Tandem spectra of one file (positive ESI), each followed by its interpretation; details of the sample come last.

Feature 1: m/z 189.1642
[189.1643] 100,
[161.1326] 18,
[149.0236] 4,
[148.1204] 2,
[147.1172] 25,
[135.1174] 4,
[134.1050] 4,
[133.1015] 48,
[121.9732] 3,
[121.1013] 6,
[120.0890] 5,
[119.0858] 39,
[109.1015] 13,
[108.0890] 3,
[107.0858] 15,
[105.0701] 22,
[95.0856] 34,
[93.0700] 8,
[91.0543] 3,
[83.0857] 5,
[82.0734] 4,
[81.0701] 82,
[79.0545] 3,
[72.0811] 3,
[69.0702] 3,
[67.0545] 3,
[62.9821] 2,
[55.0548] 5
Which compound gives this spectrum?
The ion is C14H21+. Estimated probability 1.00. Observed at 5.3 min.

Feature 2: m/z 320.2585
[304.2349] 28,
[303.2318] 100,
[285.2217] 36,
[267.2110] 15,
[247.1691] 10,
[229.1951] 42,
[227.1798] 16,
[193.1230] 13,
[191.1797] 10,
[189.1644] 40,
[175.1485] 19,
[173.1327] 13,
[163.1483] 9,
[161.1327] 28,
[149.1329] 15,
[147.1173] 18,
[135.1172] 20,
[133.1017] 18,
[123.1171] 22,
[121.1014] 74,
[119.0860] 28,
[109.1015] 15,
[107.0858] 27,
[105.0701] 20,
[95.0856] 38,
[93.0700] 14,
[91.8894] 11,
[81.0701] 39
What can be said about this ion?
The ion is C20H34NO2+. Estimated probability 0.99. Observed at 5.4 min.

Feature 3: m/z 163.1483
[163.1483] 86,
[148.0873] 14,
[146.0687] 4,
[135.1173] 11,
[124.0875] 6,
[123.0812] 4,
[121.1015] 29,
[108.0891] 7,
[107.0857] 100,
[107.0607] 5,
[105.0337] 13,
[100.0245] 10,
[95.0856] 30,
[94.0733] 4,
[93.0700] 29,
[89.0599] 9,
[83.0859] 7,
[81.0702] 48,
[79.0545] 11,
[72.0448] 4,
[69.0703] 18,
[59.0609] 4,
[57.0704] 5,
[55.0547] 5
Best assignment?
The ion is C12H19+. Estimated probability 1.00. Observed at 5.5 min.

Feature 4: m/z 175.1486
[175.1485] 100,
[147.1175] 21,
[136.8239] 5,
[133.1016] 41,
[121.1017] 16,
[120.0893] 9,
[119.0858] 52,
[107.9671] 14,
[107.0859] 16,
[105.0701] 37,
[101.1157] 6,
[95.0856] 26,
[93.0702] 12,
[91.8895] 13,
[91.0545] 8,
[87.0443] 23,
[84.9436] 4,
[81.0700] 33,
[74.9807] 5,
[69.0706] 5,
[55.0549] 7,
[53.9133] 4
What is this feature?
The ion is C13H19+. Estimated probability 0.97. Observed at 5.5 min.

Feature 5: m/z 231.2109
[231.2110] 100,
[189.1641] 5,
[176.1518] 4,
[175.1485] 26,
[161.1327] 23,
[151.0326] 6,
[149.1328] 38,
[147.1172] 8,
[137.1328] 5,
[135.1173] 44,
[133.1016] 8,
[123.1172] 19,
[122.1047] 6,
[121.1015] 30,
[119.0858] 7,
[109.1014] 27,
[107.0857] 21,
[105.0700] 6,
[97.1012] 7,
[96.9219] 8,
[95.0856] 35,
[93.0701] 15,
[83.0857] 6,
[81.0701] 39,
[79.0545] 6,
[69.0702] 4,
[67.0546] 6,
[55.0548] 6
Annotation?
The ion is C17H27+. Estimated probability 1.00. Observed at 5.5 min.

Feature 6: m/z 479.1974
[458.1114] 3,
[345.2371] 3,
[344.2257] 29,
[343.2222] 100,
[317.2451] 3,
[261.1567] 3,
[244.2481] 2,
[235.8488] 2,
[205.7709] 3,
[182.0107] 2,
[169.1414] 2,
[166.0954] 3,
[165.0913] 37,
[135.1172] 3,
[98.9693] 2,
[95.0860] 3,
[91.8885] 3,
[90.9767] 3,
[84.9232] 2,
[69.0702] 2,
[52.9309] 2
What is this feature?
No annotation. Observed at 6.1 min.

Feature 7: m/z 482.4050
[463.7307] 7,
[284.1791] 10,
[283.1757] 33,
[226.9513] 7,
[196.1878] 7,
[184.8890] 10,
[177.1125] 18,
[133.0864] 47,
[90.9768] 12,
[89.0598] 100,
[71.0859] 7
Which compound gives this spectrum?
Ion C25H56NO7+, likely [M+NH4]+ of C25H52O7; structure open. Likely class: Organooxygen compounds. Estimated probability 0.90. Observed at 6.4 min.
Candidates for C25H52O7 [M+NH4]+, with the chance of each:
  CCCCCCCCCCCCCOCCOCCOCCOCCOCCOCCO: 0.28
  CCCCCCCCCCCC(C)OCCOCCOCCOCCOCCOCCO (in silico): 0.06
  something else: 0.66

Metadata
Sample origin: Homo sapiens
Mass spectrometer: Q Exactive
Preparation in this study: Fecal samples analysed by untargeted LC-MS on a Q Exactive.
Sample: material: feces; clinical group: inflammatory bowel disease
Project: IBD Stool Samples Metabolomics
Accession: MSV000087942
